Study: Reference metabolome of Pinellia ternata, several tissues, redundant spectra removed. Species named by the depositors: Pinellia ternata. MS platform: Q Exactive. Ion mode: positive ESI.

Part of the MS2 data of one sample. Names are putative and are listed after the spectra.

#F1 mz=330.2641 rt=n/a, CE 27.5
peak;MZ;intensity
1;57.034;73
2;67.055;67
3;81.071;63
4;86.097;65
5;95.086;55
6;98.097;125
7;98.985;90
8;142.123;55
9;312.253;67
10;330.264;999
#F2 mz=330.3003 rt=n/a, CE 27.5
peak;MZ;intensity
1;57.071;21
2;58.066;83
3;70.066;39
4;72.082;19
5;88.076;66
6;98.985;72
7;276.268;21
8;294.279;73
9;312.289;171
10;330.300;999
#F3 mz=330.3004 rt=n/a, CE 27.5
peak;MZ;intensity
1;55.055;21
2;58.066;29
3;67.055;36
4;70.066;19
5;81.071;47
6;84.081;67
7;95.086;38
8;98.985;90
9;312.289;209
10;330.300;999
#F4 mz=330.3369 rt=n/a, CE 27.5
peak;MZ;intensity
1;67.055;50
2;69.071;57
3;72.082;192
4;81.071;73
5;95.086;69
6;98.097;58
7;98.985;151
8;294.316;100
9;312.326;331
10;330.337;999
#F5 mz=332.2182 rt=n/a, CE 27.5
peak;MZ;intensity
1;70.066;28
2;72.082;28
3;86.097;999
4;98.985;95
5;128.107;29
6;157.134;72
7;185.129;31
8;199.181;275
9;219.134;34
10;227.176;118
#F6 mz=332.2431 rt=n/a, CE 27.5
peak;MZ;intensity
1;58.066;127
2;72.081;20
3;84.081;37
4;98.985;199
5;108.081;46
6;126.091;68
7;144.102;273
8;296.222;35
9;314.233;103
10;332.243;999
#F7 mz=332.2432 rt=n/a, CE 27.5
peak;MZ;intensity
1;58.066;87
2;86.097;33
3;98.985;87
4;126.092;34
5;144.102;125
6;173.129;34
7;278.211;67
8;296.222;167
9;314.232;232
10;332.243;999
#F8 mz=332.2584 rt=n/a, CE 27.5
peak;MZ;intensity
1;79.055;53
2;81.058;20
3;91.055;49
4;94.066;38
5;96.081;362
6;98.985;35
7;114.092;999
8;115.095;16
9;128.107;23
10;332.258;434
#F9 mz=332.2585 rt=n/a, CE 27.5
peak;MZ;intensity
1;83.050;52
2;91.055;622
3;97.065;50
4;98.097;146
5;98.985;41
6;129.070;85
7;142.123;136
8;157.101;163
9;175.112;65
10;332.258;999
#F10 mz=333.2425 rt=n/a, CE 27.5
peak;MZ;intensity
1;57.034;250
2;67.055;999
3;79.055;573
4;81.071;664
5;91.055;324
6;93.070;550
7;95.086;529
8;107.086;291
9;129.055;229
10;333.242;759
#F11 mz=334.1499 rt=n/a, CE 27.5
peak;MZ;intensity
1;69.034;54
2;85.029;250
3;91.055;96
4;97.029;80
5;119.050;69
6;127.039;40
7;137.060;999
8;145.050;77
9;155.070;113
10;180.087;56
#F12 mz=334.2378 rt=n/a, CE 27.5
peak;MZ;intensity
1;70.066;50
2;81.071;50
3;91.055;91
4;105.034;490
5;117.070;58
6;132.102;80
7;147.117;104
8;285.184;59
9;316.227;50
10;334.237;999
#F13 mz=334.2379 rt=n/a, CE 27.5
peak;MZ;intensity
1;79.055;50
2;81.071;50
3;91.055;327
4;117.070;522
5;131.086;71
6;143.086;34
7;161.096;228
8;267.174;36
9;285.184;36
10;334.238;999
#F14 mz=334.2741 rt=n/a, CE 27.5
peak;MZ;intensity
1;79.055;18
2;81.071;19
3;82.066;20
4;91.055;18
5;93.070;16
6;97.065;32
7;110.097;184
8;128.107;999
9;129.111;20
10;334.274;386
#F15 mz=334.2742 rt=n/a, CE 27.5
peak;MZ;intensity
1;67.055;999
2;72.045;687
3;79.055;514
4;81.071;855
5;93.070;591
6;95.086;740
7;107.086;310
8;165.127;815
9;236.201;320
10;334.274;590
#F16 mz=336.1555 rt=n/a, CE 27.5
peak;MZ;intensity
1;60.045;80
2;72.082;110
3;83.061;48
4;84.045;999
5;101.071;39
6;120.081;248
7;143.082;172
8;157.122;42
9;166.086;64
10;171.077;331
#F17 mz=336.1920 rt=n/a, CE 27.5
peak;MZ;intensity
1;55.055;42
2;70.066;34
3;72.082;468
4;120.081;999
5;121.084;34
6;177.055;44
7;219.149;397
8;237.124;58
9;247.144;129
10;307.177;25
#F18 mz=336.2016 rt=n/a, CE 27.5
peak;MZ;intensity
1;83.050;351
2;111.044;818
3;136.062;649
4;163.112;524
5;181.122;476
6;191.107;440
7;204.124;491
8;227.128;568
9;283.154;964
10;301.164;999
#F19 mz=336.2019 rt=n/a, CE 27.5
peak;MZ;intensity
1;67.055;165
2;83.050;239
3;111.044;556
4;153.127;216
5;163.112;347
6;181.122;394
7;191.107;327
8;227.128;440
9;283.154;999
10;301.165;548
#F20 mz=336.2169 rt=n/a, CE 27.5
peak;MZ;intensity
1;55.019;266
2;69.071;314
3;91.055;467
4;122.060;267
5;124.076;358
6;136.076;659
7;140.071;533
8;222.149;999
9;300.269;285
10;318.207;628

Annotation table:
F1 (330.2641): Ion formula C18H36NO4+; adduct and structure open.
Assigned peaks: 330.264 precursor | 312.253 C18H34NO3+ (loss of H2O) | 142.123 C8H16NO+ | 98.097 C6H12N+ | 95.086 C7H11+ | 86.097 C5H12N+ | 81.071 C6H9+ | 67.055 C5H7+ | 57.034 C3H5O+
F2 (330.3003): Ion C19H40NO3+, likely [M+H]+ of C19H39NO3; structure open. Confidence 0.91.
Assigned peaks: 330.300 precursor | 312.289 C19H38NO2+ (loss of H2O) | 294.279 C19H36NO+ (loss of 2 H2O) | 276.268 C19H34N+ (loss of 3 H2O) | 88.076 C4H10NO+ | 72.082 C4H10N+ | 70.066 C4H8N+ | 58.066 C3H8N+ | 57.071 C4H9+
F3 (330.3004): Ion C19H40NO3+, likely [M+H]+ of C19H39NO3; structure open.
Assigned peaks: 330.300 precursor | 312.289 C19H38NO2+ (loss of H2O) | 95.086 C7H11+ | 84.081 C5H10N+ | 81.071 C6H9+ | 70.066 C4H8N+ | 67.055 C5H7+ | 58.066 C3H8N+ | 55.055 C4H7+
F4 (330.3369): Ion C20H44NO2+, likely [M+H]+ of C20H43NO2; structure open.
Assigned peaks: 330.337 precursor | 312.326 C20H42NO+ (loss of H2O) | 294.316 C20H40N+ (loss of 2 H2O) | 98.097 C6H12N+ | 95.086 C7H11+ | 81.071 C6H9+ | 72.082 C4H10N+ | 69.071 C5H9+ | 67.055 C5H7+
F5 (332.2182): Ion C15H30N3O5+, likely [M+H]+ of C15H29N3O5; structure open. Class: Polypeptides.
Assigned peaks: 227.176 C12H23N2O2+ | 199.181 C11H23N2O+ | 157.134 C8H17N2O+ | 86.097 C5H12N+
F6 (332.2431): Ion C17H34NO5+, likely [M+H]+ of C17H33NO5; structure open. Confidence 0.94.
Assigned peaks: 332.243 precursor | 314.233 C17H32NO4+ (loss of H2O) | 296.222 C17H30NO3+ (loss of 2 H2O) | 144.102 C7H14NO2+ | 126.091 C7H12NO+ | 108.081 C7H10N+ | 84.081 C5H10N+ | 72.081 C4H10N+ | 58.066 C3H8N+
F7 (332.2432): Ion C17H34NO5+, likely [M+H]+ of C17H33NO5; structure open. Confidence 0.94.
Assigned peaks: 332.243 precursor | 314.232 C17H32NO4+ (loss of H2O) | 296.222 C17H30NO3+ (loss of 2 H2O) | 278.211 C17H28NO2+ (loss of 3 H2O) | 144.102 C7H14NO2+ | 126.092 C7H12NO+ | 86.097 C5H12N+ | 58.066 C3H8N+
F8 (332.2584): Ion C21H34NO2+, likely [M+H]+ of C21H33NO2; structure open. Confidence 0.74.
Assigned peaks: 332.258 precursor | 114.092 C6H12NO+ | 96.081 C6H10N+ | 91.055 C7H7+ | 79.055 C6H7+
F9 (332.2585): Ion C21H34NO2+, likely [M+H]+ of C21H33NO2; structure open. Confidence 0.84.
Assigned peaks: 332.258 precursor | 175.112 C12H15O+ | 157.101 C12H13+ | 142.123 C8H16NO+ | 129.070 C10H9+ | 98.097 C6H12N+ | 97.065 C6H9O+ | 91.055 C7H7+ | 83.050 C5H7O+
F10 (333.2425): Ion formula C21H33O3+; adduct and structure open.
Assigned peaks: 333.242 precursor | 129.055 C6H9O3+ | 107.086 C8H11+ | 95.086 C7H11+ | 93.070 C7H9+ | 91.055 C7H7+ | 81.071 C6H9+ | 79.055 C6H7+ | 67.055 C5H7+ | 57.034 C3H5O+
F11 (334.1499): Ion C14H24NO8+, likely [M+NH4]+ of C14H20O8; structure open. Class: Organooxygen compounds.
Assigned peaks: 180.087 C6H14NO5+ | 155.070 C8H11O3+ | 145.050 C6H9O4+ | 137.060 C8H9O2+ | 127.039 C6H7O3+ | 119.050 C8H7O+ | 97.029 C5H5O2+ | 91.055 C7H7+ | 85.029 C4H5O2+ | 69.034 C4H5O+
Candidates for C14H20O8 [M+NH4]+, with the chance of each: 2-Hydroxy-4-(2-hydroxyethyl)phenyl-beta-D-glucopyranoside, OCCc1ccc(OC2OC(CO)C(O)C(O)C2O)c(O)c1 (20%) | Cimidahurinine, OCCc1ccc(O)c(OC2OC(CO)C(O)C(O)C2O)c1 (9%) | something else (71%)
F12 (334.2378): Ion formula C20H32NO3+; adduct and structure open.
Assigned peaks: 334.237 precursor | 316.227 C20H30NO2+ (loss of H2O) | 285.184 C19H25O2+ (loss of CH7NO) | 147.117 C11H15+ | 132.102 C6H14NO2+ | 117.070 C9H9+ | 105.034 C7H5O+ | 91.055 C7H7+ | 81.071 C6H9+ | 70.066 C4H8N+
F13 (334.2379): Ion formula C20H32NO3+; adduct and structure open. Confidence 0.99.
Assigned peaks: 334.238 precursor | 161.096 C11H13O+ | 143.086 C11H11+ | 131.086 C10H11+ | 117.070 C9H9+ | 91.055 C7H7+ | 81.071 C6H9+ | 79.055 C6H7+
F14 (334.2741): Ion C21H36NO2+, likely [M+H]+ of C21H35NO2; structure open.
Assigned peaks: 334.274 precursor | 128.107 C7H14NO+ | 110.097 C7H12N+
F15 (334.2742): Ion formula C21H36NO2+; adduct and structure open. Confidence 0.97.
Assigned peaks: 334.274 precursor | 236.201 C15H26NO+ (loss of C6H10O) | 165.127 C11H17O+ | 107.086 C8H11+ | 95.086 C7H11+ | 93.070 C7H9+ | 81.071 C6H9+ | 79.055 C6H7+ | 72.045 C3H6NO+ | 67.055 C5H7+
F16 (336.1555): Ion C16H22N3O5+, likely [M+H]+ of C16H21N3O5; structure open. Confidence 1.00.
Assigned peaks: 171.077 C7H11N2O3+ | 166.086 C9H12NO2+ | 157.122 C9H17O2+ | 143.082 C6H11N2O2+ | 120.081 C8H10N+ | 84.045 C4H6NO+ | 83.061 C4H7N2+ | 72.082 C4H10N+ | 60.045 C2H6NO+
Candidates for C16H21N3O5 [M+H]+, with the chance of each: CC(=O)NC(CCC(N)=O)C(=O)NC(Cc1ccccc1)C(=O)O (in silico) (23%) | something else (77%)
F17 (336.1920): Ion C17H26N3O4+, likely [M+H]+ of C17H25N3O4; structure open. Confidence 0.99.
Assigned peaks: 247.144 C14H19N2O2+ (loss of C3H7NO2) | 237.124 C12H17N2O3+ (loss of C5H9NO) | 219.149 C13H19N2O+ | 177.055 C10H9O3+ | 120.081 C8H10N+ | 72.082 C4H10N+ | 55.055 C4H7+
Candidates for C17H25N3O4 [M+H]+, with the chance of each: Phe-Val-Ala, CC(NC(=O)C(NC(=O)C(N)Cc1ccccc1)C(C)C)C(=O)O (45%) | Phe-Ala-Val, CC(NC(=O)C(N)Cc1ccccc1)C(=O)NC(C(=O)O)C(C)C (8%) | something else (47%)
F18 (336.2016): Ion formula C15H30NO7+; adduct and structure open. Confidence 0.96.
Assigned peaks: 301.164 C15H25O6+ (loss of H2O + NH3) | 283.154 C15H23O5+ (loss of 2 H2O + NH3) | 227.128 C12H19O4+ | 204.124 C9H18NO4+ | 191.107 C12H15O2+ | 181.122 C11H17O2+ | 163.112 C11H15O+ | 111.044 C6H7O2+ | 83.050 C5H7O+
F19 (336.2019): Ion C15H30NO7+, likely [M+NH4]+ of C15H26O7; structure open.
Assigned peaks: 301.165 C15H25O6+ (loss of H2O + NH3) | 283.154 C15H23O5+ (loss of 2 H2O + NH3) | 227.128 C12H19O4+ | 191.107 C12H15O2+ | 181.122 C11H17O2+ | 163.112 C11H15O+ | 153.127 C10H17O+ | 111.044 C6H7O2+ | 83.050 C5H7O+ | 67.055 C5H7+
F20 (336.2169): Ion formula C19H30NO4+; adduct and structure open.
Assigned peaks: 318.207 C19H28NO3+ (loss of H2O) | 222.149 C13H20NO2+ | 140.071 C7H10NO2+ | 136.076 C8H10NO+ | 124.076 C7H10NO+ | 122.060 C7H8NO+ | 91.055 C7H7+ | 69.071 C5H9+ | 55.019 C3H3O+
